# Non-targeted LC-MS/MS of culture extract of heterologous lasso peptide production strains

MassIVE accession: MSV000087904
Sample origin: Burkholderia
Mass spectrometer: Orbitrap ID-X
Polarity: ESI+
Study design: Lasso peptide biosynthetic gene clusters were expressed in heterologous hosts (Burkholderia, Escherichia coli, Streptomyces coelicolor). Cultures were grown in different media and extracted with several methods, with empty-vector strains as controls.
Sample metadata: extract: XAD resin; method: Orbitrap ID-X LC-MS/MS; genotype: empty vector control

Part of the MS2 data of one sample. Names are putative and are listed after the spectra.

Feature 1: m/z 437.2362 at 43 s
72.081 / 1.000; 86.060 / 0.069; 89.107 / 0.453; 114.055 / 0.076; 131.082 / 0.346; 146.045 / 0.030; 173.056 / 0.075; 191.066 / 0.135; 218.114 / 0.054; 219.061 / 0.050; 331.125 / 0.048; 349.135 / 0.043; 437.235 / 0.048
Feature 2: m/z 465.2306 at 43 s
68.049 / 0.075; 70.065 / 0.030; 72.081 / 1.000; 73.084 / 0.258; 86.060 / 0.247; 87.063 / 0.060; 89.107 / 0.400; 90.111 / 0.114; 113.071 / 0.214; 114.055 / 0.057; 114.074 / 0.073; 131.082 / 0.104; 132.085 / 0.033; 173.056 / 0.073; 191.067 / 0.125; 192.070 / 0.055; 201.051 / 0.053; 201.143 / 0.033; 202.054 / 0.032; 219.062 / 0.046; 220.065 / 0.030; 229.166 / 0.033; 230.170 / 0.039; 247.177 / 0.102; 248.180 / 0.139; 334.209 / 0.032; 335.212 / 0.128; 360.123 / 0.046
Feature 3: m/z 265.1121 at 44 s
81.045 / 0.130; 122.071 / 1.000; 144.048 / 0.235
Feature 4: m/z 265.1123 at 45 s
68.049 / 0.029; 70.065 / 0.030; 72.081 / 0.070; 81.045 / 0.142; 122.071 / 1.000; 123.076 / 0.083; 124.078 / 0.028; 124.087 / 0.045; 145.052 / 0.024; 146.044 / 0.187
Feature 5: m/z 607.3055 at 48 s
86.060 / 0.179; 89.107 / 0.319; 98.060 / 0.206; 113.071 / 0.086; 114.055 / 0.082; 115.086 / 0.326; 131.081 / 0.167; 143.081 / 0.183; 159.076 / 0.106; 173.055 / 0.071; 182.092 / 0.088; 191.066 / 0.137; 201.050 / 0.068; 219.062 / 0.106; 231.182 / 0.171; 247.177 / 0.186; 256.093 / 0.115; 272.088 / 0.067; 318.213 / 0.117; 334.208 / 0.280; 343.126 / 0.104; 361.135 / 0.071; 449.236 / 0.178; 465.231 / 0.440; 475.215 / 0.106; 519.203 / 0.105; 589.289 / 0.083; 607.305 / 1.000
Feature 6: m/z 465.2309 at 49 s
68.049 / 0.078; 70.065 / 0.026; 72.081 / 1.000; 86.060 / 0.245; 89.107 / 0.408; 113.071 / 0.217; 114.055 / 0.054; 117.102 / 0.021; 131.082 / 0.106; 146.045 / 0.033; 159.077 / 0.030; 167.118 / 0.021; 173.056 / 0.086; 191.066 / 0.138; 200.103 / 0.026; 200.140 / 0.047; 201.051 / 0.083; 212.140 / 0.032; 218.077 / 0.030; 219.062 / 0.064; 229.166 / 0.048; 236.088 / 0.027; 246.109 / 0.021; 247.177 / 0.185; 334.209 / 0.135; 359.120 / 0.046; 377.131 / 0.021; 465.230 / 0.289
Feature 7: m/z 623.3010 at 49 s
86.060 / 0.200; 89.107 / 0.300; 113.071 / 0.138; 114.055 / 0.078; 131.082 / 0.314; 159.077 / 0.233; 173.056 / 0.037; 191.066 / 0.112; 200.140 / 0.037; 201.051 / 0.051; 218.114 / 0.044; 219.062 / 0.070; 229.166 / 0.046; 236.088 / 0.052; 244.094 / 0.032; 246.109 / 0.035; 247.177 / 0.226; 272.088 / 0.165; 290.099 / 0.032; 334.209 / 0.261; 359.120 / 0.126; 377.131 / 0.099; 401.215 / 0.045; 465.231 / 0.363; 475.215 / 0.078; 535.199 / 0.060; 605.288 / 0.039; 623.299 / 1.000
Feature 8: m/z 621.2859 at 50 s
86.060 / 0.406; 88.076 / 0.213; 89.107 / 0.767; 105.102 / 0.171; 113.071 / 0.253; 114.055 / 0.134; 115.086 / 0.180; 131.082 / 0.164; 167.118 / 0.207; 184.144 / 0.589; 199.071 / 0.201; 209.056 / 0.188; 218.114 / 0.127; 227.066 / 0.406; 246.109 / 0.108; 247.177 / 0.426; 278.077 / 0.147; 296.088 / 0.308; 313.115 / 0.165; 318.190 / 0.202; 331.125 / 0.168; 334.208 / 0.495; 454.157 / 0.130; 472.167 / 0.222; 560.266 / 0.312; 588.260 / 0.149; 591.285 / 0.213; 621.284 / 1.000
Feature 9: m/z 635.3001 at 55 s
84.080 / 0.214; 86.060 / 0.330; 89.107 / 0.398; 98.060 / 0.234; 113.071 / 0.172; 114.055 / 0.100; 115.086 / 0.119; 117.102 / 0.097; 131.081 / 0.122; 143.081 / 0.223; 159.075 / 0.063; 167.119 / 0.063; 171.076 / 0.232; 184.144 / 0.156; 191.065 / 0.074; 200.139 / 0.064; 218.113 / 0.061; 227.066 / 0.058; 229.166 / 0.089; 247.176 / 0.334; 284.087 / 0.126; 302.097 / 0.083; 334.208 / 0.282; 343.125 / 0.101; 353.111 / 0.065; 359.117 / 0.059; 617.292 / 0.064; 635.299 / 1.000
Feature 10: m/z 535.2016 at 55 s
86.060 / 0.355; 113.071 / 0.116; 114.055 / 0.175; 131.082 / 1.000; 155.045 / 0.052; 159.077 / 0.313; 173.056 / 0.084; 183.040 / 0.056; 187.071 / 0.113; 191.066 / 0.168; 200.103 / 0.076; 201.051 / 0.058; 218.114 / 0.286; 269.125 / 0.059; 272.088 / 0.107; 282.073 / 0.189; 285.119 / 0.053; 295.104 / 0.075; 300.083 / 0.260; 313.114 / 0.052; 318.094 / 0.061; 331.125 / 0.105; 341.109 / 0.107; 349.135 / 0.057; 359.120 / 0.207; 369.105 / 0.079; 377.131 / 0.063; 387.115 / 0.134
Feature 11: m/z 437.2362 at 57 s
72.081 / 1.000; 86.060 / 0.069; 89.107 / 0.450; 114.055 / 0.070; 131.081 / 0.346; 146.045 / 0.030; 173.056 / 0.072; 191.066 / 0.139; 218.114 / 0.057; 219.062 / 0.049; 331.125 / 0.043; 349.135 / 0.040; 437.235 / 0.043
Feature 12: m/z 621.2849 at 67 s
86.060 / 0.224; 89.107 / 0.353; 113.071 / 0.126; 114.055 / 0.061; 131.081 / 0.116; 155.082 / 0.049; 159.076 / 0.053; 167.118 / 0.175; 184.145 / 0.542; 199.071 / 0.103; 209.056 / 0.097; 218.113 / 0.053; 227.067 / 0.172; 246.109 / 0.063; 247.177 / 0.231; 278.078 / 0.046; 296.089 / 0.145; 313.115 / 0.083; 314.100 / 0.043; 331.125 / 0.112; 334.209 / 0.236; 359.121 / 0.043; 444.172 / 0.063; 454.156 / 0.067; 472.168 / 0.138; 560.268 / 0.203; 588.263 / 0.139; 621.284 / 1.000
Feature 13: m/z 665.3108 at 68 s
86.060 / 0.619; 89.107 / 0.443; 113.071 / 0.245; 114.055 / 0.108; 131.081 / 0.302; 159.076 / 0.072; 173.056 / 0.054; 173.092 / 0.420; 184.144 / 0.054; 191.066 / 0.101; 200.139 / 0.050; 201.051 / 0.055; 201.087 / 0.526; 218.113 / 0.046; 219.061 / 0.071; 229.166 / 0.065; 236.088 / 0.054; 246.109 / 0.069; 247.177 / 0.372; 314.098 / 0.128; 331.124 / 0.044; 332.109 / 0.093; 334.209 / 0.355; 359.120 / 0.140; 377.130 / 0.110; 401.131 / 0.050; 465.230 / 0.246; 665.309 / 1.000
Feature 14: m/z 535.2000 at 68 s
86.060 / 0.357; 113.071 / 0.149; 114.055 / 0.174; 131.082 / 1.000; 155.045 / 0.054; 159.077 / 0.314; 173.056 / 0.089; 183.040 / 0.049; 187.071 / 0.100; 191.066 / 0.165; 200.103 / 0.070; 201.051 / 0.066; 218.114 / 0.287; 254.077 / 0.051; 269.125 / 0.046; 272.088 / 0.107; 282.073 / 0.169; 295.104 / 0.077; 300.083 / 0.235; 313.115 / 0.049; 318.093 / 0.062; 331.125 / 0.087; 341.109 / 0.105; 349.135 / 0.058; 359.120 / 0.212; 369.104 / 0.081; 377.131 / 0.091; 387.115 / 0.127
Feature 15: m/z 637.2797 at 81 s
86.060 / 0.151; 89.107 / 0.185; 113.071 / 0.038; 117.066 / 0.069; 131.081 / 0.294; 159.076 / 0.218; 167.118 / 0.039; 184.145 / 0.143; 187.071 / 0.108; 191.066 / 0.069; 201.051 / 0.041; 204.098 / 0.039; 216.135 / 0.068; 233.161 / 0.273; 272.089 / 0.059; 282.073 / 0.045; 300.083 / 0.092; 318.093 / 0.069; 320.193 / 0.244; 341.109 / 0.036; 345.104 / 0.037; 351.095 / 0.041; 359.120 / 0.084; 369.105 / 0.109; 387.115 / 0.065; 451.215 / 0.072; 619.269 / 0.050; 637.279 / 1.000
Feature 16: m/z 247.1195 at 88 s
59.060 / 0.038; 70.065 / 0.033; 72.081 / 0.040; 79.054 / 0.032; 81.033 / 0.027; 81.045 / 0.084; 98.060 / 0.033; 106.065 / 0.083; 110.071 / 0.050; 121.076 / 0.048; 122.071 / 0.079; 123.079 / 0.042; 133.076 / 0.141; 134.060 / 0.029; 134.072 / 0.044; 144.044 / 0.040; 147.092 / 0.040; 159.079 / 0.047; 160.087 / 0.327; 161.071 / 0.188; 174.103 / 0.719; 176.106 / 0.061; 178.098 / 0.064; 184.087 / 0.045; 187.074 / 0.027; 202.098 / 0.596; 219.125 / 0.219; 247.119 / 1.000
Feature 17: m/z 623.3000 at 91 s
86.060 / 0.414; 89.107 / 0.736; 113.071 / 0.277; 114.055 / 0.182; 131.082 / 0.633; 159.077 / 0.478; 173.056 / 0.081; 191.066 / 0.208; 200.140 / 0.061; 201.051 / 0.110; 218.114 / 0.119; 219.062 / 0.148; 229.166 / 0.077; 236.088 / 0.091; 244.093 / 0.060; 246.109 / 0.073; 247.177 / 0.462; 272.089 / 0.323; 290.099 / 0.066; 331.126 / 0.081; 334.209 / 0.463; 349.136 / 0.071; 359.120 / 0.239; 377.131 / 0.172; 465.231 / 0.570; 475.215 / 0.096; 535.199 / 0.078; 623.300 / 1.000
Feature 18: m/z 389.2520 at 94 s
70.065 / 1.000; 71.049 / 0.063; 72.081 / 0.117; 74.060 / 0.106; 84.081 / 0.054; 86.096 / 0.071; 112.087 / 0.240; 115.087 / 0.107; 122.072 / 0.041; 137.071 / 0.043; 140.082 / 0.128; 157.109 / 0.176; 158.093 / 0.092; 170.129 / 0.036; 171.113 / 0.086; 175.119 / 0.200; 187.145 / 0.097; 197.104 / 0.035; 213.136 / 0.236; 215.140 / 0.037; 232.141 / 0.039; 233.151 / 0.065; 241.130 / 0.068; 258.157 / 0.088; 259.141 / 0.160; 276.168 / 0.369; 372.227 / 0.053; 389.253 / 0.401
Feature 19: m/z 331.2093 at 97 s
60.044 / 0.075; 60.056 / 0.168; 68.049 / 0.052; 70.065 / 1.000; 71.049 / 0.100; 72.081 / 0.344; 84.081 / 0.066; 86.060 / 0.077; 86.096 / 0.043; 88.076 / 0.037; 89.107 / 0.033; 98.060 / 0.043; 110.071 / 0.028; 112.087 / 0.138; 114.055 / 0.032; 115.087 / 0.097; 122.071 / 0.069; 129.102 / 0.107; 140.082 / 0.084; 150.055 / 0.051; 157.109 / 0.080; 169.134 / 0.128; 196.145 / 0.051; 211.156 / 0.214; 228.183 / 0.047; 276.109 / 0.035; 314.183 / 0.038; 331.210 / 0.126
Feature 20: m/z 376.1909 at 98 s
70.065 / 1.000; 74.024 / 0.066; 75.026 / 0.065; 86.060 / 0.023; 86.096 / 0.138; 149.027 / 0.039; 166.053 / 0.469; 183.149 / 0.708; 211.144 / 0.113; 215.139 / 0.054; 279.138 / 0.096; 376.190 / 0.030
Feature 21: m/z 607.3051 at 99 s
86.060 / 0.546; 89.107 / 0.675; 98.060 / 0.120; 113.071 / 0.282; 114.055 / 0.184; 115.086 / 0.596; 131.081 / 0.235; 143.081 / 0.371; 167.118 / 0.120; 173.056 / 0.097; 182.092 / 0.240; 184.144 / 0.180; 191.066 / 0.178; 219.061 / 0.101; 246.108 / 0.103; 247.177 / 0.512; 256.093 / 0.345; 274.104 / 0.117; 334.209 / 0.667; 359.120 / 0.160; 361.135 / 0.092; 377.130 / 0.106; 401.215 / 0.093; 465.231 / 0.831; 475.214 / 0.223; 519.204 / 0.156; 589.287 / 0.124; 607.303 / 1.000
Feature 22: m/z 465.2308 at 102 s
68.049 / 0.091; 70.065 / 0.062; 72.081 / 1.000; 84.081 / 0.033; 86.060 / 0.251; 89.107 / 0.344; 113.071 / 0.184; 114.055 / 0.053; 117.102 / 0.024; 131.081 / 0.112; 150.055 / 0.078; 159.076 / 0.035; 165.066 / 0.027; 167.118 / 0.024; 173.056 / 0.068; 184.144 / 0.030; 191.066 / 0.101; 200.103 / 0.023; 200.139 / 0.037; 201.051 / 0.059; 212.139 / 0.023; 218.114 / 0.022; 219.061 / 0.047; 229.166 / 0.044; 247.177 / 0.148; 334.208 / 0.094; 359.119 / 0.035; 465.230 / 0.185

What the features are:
1 (437.2362): Likely formula C16H32N6O8 ([M+H]+, ion C16H33N6O8+).
Peak formulas, by exact mass: 72.081: C4H10N+ | 86.060: C4H8NO+ | 89.107: C4H13N2+ | 114.055: C5H8NO2+ | 131.082: C5H11N2O2+ | 173.056: C6H9N2O4+ | 191.066: C6H11N2O5+ | 218.114: C8H16N3O4+ | 219.061: C7H11N2O6+ | 349.135: C12H21N4O8+ (C4H12N2 lost) | 437.235: C16H33N6O8+ (precursor)
2 (465.2306): Likely formula C17H32N6O9 ([M+H]+, ion C17H33N6O9+). Class: Carboxylic acids and derivatives.
Peak formulas, by exact mass: 68.049: C4H6N+ | 72.081: C4H10N+ | 86.060: C4H8NO+ | 89.107: C4H13N2+ | 113.071: C5H9N2O+ | 114.055: C5H8NO2+ | 131.082: C5H11N2O2+ | 173.056: C6H9N2O4+ | 191.067: C6H11N2O5+ | 201.051: C7H9N2O5+ | 219.062: C7H11N2O6+ | 247.177: C10H23N4O3+
Structure candidates for C17H32N6O9 [M+H]+, most likely first: NCCCCNC(=O)C(CCCN(O)C=O)NC(=O)C(CO)NC(=O)C(N)C(O)C(=O)O (in silico), p=17% | not listed, p=83%
3 (265.1121): Composition C12H17N4OS+; not identified further.
Peak formulas, by exact mass: 81.045: C4H5N2+ | 122.071: C6H8N3+ | 144.048: C6H10NOS+
4 (265.1123): Composition C12H17N4OS+; not identified further.
Peak formulas, by exact mass: 72.081: C4H10N+ | 81.045: C4H5N2+ | 122.071: C6H8N3+ | 124.087: C6H10N3+
5 (607.3055): Likely formula C23H42N8O11 ([M+H]+, ion C23H43N8O11+).
Peak formulas, by exact mass: 86.060: C4H8NO+ | 89.107: C4H13N2+ | 98.060: C5H8NO+ | 113.071: C5H9N2O+ | 114.055: C5H8NO2+ | 115.086: C5H11N2O+ | 131.081: C5H11N2O2+ | 143.081: C6H11N2O2+ | 159.076: C6H11N2O3+ | 173.055: C6H9N2O4+ | 182.092: C8H12N3O2+ | 191.066: C6H11N2O5+ | 201.050: C7H9N2O5+ | 219.062: C7H11N2O6+ | 231.182: C10H23N4O2+ | 247.177: C10H23N4O3+ | 256.093: C10H14N3O5+ | 272.088: C10H14N3O6+ | 318.213: C13H28N5O4+ | 334.208: C13H28N5O5+ | 343.126: C13H19N4O7+ | 361.135: C13H21N4O8+ | 449.236: C17H33N6O8+ | 465.231: C17H33N6O9+ | 475.215: C18H31N6O9+ | 607.305: C23H43N8O11+ (precursor)
Structure candidates for C23H42N8O11 [M+H]+, most likely first: NCCCCNC(=O)C(CCCN(O)C=O)NC(=O)C(CO)NC(=O)C(NC(=O)C(CCCN)NC=O)C(O)C(=O)O (in silico), p=13% | not listed, p=87%
6 (465.2309): Likely formula C17H32N6O9 ([M+H]+, ion C17H33N6O9+).
Peak formulas, by exact mass: 68.049: C4H6N+ | 72.081: C4H10N+ | 86.060: C4H8NO+ | 89.107: C4H13N2+ | 113.071: C5H9N2O+ | 114.055: C5H8NO2+ | 131.082: C5H11N2O2+ | 173.056: C6H9N2O4+ | 191.066: C6H11N2O5+ | 200.140: C9H18N3O2+ | 201.051: C7H9N2O5+ | 229.166: C10H21N4O2+ | 247.177: C10H23N4O3+ | 334.209: C13H28N5O5+ | 465.230: C17H33N6O9+ (precursor)
Structure candidates for C17H32N6O9 [M+H]+, most likely first: NCCCCNC(=O)C(CCCN(O)C=O)NC(=O)C(CO)NC(=O)C(N)C(O)C(=O)O (in silico), p=17% | not listed, p=83%
7 (623.3010): Likely formula C23H42N8O12 ([M+H]+, ion C23H43N8O12+).
Peak formulas, by exact mass: 86.060: C4H8NO+ | 89.107: C4H13N2+ | 113.071: C5H9N2O+ | 114.055: C5H8NO2+ | 131.082: C5H11N2O2+ | 159.077: C6H11N2O3+ | 173.056: C6H9N2O4+ | 191.066: C6H11N2O5+ | 200.140: C9H18N3O2+ | 201.051: C7H9N2O5+ | 218.114: C8H16N3O4+ | 219.062: C7H11N2O6+ | 229.166: C10H21N4O2+ | 247.177: C10H23N4O3+ | 334.209: C13H28N5O5+ | 377.131: C13H21N4O9+ | 401.215: C16H29N6O6+ | 465.231: C17H33N6O9+ | 475.215: C18H31N6O9+ | 535.199: C19H31N6O12+ (C4H12N2 lost) | 605.288: C23H41N8O11+ (H2O lost) | 623.299: C23H43N8O12+ (precursor)
Structure candidates for C23H42N8O12 [M+H]+, most likely first: Malleobactin X, NCCCCNC(=O)C(CCCN(O)C=O)NC(=O)C(CO)NC(=O)C(NC(=O)C(N)CCCN(O)C=O)C(O)C(=O)O, p=18% | Malleobactin B, NCCCCNC(=O)C(CCCN(O)C=O)NC(=O)C(CO)NC(=O)C(NC(=O)C(CCCNO)NC=O)C(O)C(=O)O, p=15% | not listed, p=67%
8 (621.2859): Likely formula C23H40N8O12 ([M+H]+, ion C23H41N8O12+).
Peak formulas, by exact mass: 86.060: C4H8NO+ | 88.076: C4H10NO+ | 89.107: C4H13N2+ | 105.102: C4H13N2O+ | 113.071: C5H9N2O+ | 114.055: C5H8NO2+ | 115.086: C5H11N2O+ | 131.082: C5H11N2O2+ | 167.118: C9H15N2O+ | 184.144: C9H18N3O+ | 199.071: C8H11N2O4+ | 209.056: C9H9N2O4+ | 218.114: C8H16N3O4+ | 227.066: C9H11N2O5+ | 246.109: C9H16N3O5+ | 247.177: C10H23N4O3+ | 278.077: C12H12N3O5+ | 313.115: C12H17N4O6+ | 334.208: C13H28N5O5+ | 472.167: C18H26N5O10+ | 560.266: C22H38N7O10+ (CH3NO2 lost) | 621.284: C23H41N8O12+ (precursor)
9 (635.3001): Likely formula C24H42N8O12 ([M+H]+, ion C24H43N8O12+).
Peak formulas, by exact mass: 84.080: C5H10N+ | 86.060: C4H8NO+ | 89.107: C4H13N2+ | 98.060: C5H8NO+ | 113.071: C5H9N2O+ | 114.055: C5H8NO2+ | 115.086: C5H11N2O+ | 117.102: C5H13N2O+ | 131.081: C5H11N2O2+ | 143.081: C6H11N2O2+ | 167.119: C9H15N2O+ | 171.076: C7H11N2O3+ | 184.144: C9H18N3O+ | 191.065: C6H11N2O5+ | 200.139: C9H18N3O2+ | 218.113: C8H16N3O4+ | 227.066: C9H11N2O5+ | 229.166: C10H21N4O2+ | 247.176: C10H23N4O3+ | 284.087: C11H14N3O6+ | 334.208: C13H28N5O5+ | 353.111: C16H19NO8+• | 635.299: C24H43N8O12+ (precursor)
Structure candidates for C24H42N8O12 [M+H]+, most likely first: NCCCCNC(=O)C(CCCN(O)C=O)NC(=O)C(CO)NC(=O)C(NC(=O)C(CCCNC=O)NC=O)C(O)C(=O)O (in silico), p=16% | not listed, p=84%
10 (535.2016): Likely formula C19H30N6O12 ([M+H]+, ion C19H31N6O12+).
Peak formulas, by exact mass: 86.060: C4H8NO+ | 113.071: C5H9N2O+ | 114.055: C5H8NO2+ | 131.082: C5H11N2O2+ | 155.045: C6H7N2O3+ | 159.077: C6H11N2O3+ | 173.056: C6H9N2O4+ | 183.040: C7H7N2O4+ | 187.071: C7H11N2O4+ | 191.066: C6H11N2O5+ | 200.103: C8H14N3O3+ | 201.051: C7H9N2O5+ | 218.114: C8H16N3O4+ | 269.125: C11H17N4O4+ | 272.088: C10H14N3O6+ | 282.073: C11H12N3O6+ | 285.119: C11H17N4O5+ | 295.104: C12H15N4O5+ | 300.083: C11H14N3O7+ | 313.114: C12H17N4O6+ | 318.094: C11H16N3O8+ | 369.105: C14H17N4O8+ | 377.131: C13H21N4O9+ | 387.115: C14H19N4O9+
Structure candidates for C19H30N6O12 [M+H]+, most likely first: O=CNC(CCCN(O)C=O)C(=O)NC(C(=O)NC(CO)C(=O)NC1CCCN(O)C1=O)C(O)C(=O)O (in silico), p=16% | not listed, p=84%
11 (437.2362): Likely formula C16H32N6O8 ([M+H]+, ion C16H33N6O8+).
Peak formulas, by exact mass: 72.081: C4H10N+ | 86.060: C4H8NO+ | 89.107: C4H13N2+ | 114.055: C5H8NO2+ | 131.081: C5H11N2O2+ | 173.056: C6H9N2O4+ | 191.066: C6H11N2O5+ | 218.114: C8H16N3O4+ | 219.062: C7H11N2O6+ | 349.135: C12H21N4O8+ (C4H12N2 lost) | 437.235: C16H33N6O8+ (precursor)
12 (621.2849): Likely formula C23H40N8O12 ([M+H]+, ion C23H41N8O12+).
Peak formulas, by exact mass: 86.060: C4H8NO+ | 89.107: C4H13N2+ | 113.071: C5H9N2O+ | 114.055: C5H8NO2+ | 131.081: C5H11N2O2+ | 155.082: C7H11N2O2+ | 159.076: C6H11N2O3+ | 167.118: C9H15N2O+ | 184.145: C9H18N3O+ | 199.071: C8H11N2O4+ | 209.056: C9H9N2O4+ | 218.113: C8H16N3O4+ | 227.067: C9H11N2O5+ | 246.109: C9H16N3O5+ | 247.177: C10H23N4O3+ | 314.100: C13H12N7O3+ | 334.209: C13H28N5O5+ | 359.121: C13H19N4O8+ | 444.172: C17H26N5O9+ | 472.168: C18H26N5O10+ | 560.268: C22H38N7O10+ (CH3NO2 lost) | 621.284: C23H41N8O12+ (precursor)
13 (665.3108): Likely formula C25H44N8O13 ([M+H]+, ion C25H45N8O13+).
Peak formulas, by exact mass: 86.060: C4H8NO+ | 89.107: C4H13N2+ | 113.071: C5H9N2O+ | 114.055: C5H8NO2+ | 131.081: C5H11N2O2+ | 159.076: C6H11N2O3+ | 173.056: C6H9N2O4+ | 173.092: C7H13N2O3+ | 184.144: C9H18N3O+ | 191.066: C6H11N2O5+ | 200.139: C9H18N3O2+ | 201.087: C8H13N2O4+ | 218.113: C8H16N3O4+ | 219.061: C7H11N2O6+ | 229.166: C10H21N4O2+ | 246.109: C9H16N3O5+ | 247.177: C10H23N4O3+ | 314.098: C12H16N3O7+ | 332.109: C12H18N3O8+ | 334.209: C13H28N5O5+ | 401.131: C15H21N4O9+ | 665.309: C25H45N8O13+ (precursor)
14 (535.2000): Likely formula C19H30N6O12 ([M+H]+, ion C19H31N6O12+).
Peak formulas, by exact mass: 86.060: C4H8NO+ | 113.071: C5H9N2O+ | 114.055: C5H8NO2+ | 131.082: C5H11N2O2+ | 155.045: C6H7N2O3+ | 159.077: C6H11N2O3+ | 173.056: C6H9N2O4+ | 183.040: C7H7N2O4+ | 187.071: C7H11N2O4+ | 191.066: C6H11N2O5+ | 200.103: C8H14N3O3+ | 201.051: C7H9N2O5+ | 218.114: C8H16N3O4+ | 254.077: C10H12N3O5+ | 269.125: C11H17N4O4+ | 272.088: C10H14N3O6+ | 282.073: C11H12N3O6+ | 295.104: C12H15N4O5+ | 300.083: C11H14N3O7+ | 313.115: C12H17N4O6+ | 318.093: C11H16N3O8+ | 341.109: C13H17N4O7+ | 369.104: C14H17N4O8+ | 377.131: C13H21N4O9+ | 387.115: C14H19N4O9+
Structure candidates for C19H30N6O12 [M+H]+, most likely first: O=CNC(CCCN(O)C=O)C(=O)NC(C(=O)NC(CO)C(=O)NC1CCCN(O)C1=O)C(O)C(=O)O (in silico), p=16% | not listed, p=84%
15 (637.2797): Likely formula C23H40N8O13 ([M+H]+, ion C23H41N8O13+).
Peak formulas, by exact mass: 86.060: C4H8NO+ | 89.107: C4H13N2+ | 113.071: C5H9N2O+ | 117.066: C4H9N2O2+ | 131.081: C5H11N2O2+ | 159.076: C6H11N2O3+ | 167.118: C9H15N2O+ | 184.145: C9H18N3O+ | 187.071: C7H11N2O4+ | 191.066: C6H11N2O5+ | 201.051: C7H9N2O5+ | 204.098: C7H14N3O4+ | 216.135: C9H18N3O3+ | 233.161: C9H21N4O3+ | 318.093: C11H16N3O8+ | 320.193: C12H26N5O5+ | 351.095: C16H17NO8+• | 359.120: C13H19N4O8+ | 369.105: C14H17N4O8+ | 387.115: C14H19N4O9+ | 619.269: C23H39N8O12+ (H2O lost) | 637.279: C23H41N8O13+ (precursor)
16 (247.1195): Likely formula C12H14N4O2 ([M+H]+, ion C12H15N4O2+).
Peak formulas, by exact mass: 59.060: C2H7N2+ | 70.065: C4H8N+ | 72.081: C4H10N+ | 79.054: C6H7+ | 81.045: C4H5N2+ | 98.060: C5H8NO+ | 106.065: C7H8N+ | 110.071: C5H8N3+ | 121.076: C7H9N2+ | 122.071: C6H8N3+ | 134.060: C8H8NO+ | 134.072: C7H8N3+ | 144.044: C9H6NO+ | 147.092: C9H11N2+ | 160.087: C9H10N3+ (C3H5NO2 lost) | 161.071: C9H9N2O+ (C3H6N2O lost) | 174.103: C10H12N3+ (C2H3NO2 lost) | 178.098: C9H12N3O+ (C3H3NO lost) | 184.087: C11H10N3+ (CH5NO2 lost) | 202.098: C11H12N3O+ (CH3NO lost) | 219.125: C11H15N4O+ (CO lost) | 247.119: C12H15N4O2+ (precursor)
17 (623.3000): Likely formula C23H42N8O12 ([M+H]+, ion C23H43N8O12+).
Peak formulas, by exact mass: 86.060: C4H8NO+ | 89.107: C4H13N2+ | 113.071: C5H9N2O+ | 114.055: C5H8NO2+ | 131.082: C5H11N2O2+ | 159.077: C6H11N2O3+ | 173.056: C6H9N2O4+ | 191.066: C6H11N2O5+ | 200.140: C9H18N3O2+ | 201.051: C7H9N2O5+ | 219.062: C7H11N2O6+ | 229.166: C10H21N4O2+ | 244.093: C9H14N3O5+ | 246.109: C9H16N3O5+ | 247.177: C10H23N4O3+ | 334.209: C13H28N5O5+ | 349.136: C12H21N4O8+ | 359.120: C13H19N4O8+ | 377.131: C13H21N4O9+ | 465.231: C17H33N6O9+ | 475.215: C18H31N6O9+ | 535.199: C19H31N6O12+ (C4H12N2 lost) | 623.300: C23H43N8O12+ (precursor)
Structure candidates for C23H42N8O12 [M+H]+, most likely first: Malleobactin X, NCCCCNC(=O)C(CCCN(O)C=O)NC(=O)C(CO)NC(=O)C(NC(=O)C(N)CCCN(O)C=O)C(O)C(=O)O, p=18% | Malleobactin B, NCCCCNC(=O)C(CCCN(O)C=O)NC(=O)C(CO)NC(=O)C(NC(=O)C(CCCNO)NC=O)C(O)C(=O)O, p=15% | not listed, p=67%
18 (389.2520): Likely formula C16H32N6O5 ([M+H]+, ion C16H33N6O5+).
Peak formulas, by exact mass: 70.065: C4H8N+ | 71.049: C4H7O+ | 72.081: C4H10N+ | 74.060: C3H8NO+ | 84.081: C5H10N+ | 86.096: C5H12N+ | 112.087: C5H10N3+ | 115.087: C5H11N2O+ | 122.072: C6H8N3+ | 137.071: C7H9N2O+ | 140.082: C6H10N3O+ | 157.109: C6H13N4O+ | 158.093: C6H12N3O2+ | 171.113: C8H15N2O2+ | 175.119: C6H15N4O2+ | 187.145: C9H19N2O2+ | 213.136: C9H17N4O2+ | 233.151: C10H21N2O4+ | 241.130: C10H17N4O3+ | 258.157: C10H20N5O3+ | 259.141: C10H19N4O4+ | 389.253: C16H33N6O5+ (precursor)
19 (331.2093): Likely formula C13H26N6O4 ([M+H]+, ion C13H27N6O4+). Class: Carboxylic acids and derivatives.
Peak formulas, by exact mass: 60.044: C2H6NO+ | 68.049: C4H6N+ | 70.065: C4H8N+ | 71.049: C4H7O+ | 72.081: C4H10N+ | 84.081: C5H10N+ | 86.060: C4H8NO+ | 86.096: C5H12N+ | 98.060: C5H8NO+ | 112.087: C5H10N3+ | 115.087: C5H11N2O+ | 122.071: C6H8N3+ | 129.102: C6H13N2O+ | 140.082: C6H10N3O+ | 150.055: C8H8NO2+ | 157.109: C6H13N4O+ | 169.134: C9H17N2O+ | 196.145: C10H18N3O+ | 211.156: C10H19N4O+ | 331.210: C13H27N6O4+ (precursor)
Structure candidates for C13H26N6O4 [M+H]+, most likely first: Arg-Val-Gly, CC(C)C(NC(=O)C(N)CCCN=C(N)N)C(=O)NCC(=O)O, p=46% | not listed, p=54%
20 (376.1909): Likely formula C16H29N3O5S ([M+H]+, ion C16H30N3O5S+).
Peak formulas, by exact mass: 70.065: C4H8N+ | 74.024: C2H4NO2+ | 75.026: C3H7S+ | 86.096: C5H12N+ | 166.053: C5H12NO3S+ | 183.149: C10H19N2O+ | 211.144: C11H19N2O2+ | 215.139: C10H19N2O3+ | 279.138: C11H23N2O4S+ (C5H7NO lost) | 376.190: C16H30N3O5S+ (precursor)
Structure candidates for C16H29N3O5S [M+H]+, most likely first: CCC(C)C(NC(=O)C1CCCN1)C(=O)NC(CCS(C)=O)C(=O)O (in silico), p=9% | CC(C)CC(NC(=O)C1CCCN1)C(=O)NC(CCS(C)=O)C(=O)O (in silico), p=4% | not listed, p=87%
21 (607.3051): Likely formula C23H42N8O11 ([M+H]+, ion C23H43N8O11+).
Peak formulas, by exact mass: 86.060: C4H8NO+ | 89.107: C4H13N2+ | 98.060: C5H8NO+ | 113.071: C5H9N2O+ | 114.055: C5H8NO2+ | 115.086: C5H11N2O+ | 131.081: C5H11N2O2+ | 143.081: C6H11N2O2+ | 167.118: C9H15N2O+ | 173.056: C6H9N2O4+ | 182.092: C8H12N3O2+ | 184.144: C9H18N3O+ | 191.066: C6H11N2O5+ | 219.061: C7H11N2O6+ | 246.108: C9H16N3O5+ | 247.177: C10H23N4O3+ | 256.093: C10H14N3O5+ | 274.104: C10H16N3O6+ | 334.209: C13H28N5O5+ | 359.120: C13H19N4O8+ | 361.135: C13H21N4O8+ | 377.130: C13H21N4O9+ | 401.215: C16H29N6O6+ | 465.231: C17H33N6O9+ | 475.214: C18H31N6O9+ | 519.204: C19H31N6O11+ (C4H12N2 lost) | 607.303: C23H43N8O11+ (precursor)
Structure candidates for C23H42N8O11 [M+H]+, most likely first: NCCCCNC(=O)C(CCCN(O)C=O)NC(=O)C(CO)NC(=O)C(NC(=O)C(CCCN)NC=O)C(O)C(=O)O (in silico), p=13% | not listed, p=87%
22 (465.2308): Likely formula C17H32N6O9 ([M+H]+, ion C17H33N6O9+).
Peak formulas, by exact mass: 68.049: C4H6N+ | 70.065: C4H8N+ | 72.081: C4H10N+ | 86.060: C4H8NO+ | 89.107: C4H13N2+ | 113.071: C5H9N2O+ | 114.055: C5H8NO2+ | 131.081: C5H11N2O2+ | 150.055: C8H8NO2+ | 173.056: C6H9N2O4+ | 191.066: C6H11N2O5+ | 201.051: C7H9N2O5+ | 219.061: C7H11N2O6+ | 229.166: C10H21N4O2+ | 247.177: C10H23N4O3+ | 334.208: C13H28N5O5+ | 465.230: C17H33N6O9+ (precursor)
Structure candidates for C17H32N6O9 [M+H]+, most likely first: NCCCCNC(=O)C(CCCN(O)C=O)NC(=O)C(CO)NC(=O)C(N)C(O)C(=O)O (in silico), p=17% | not listed, p=83%
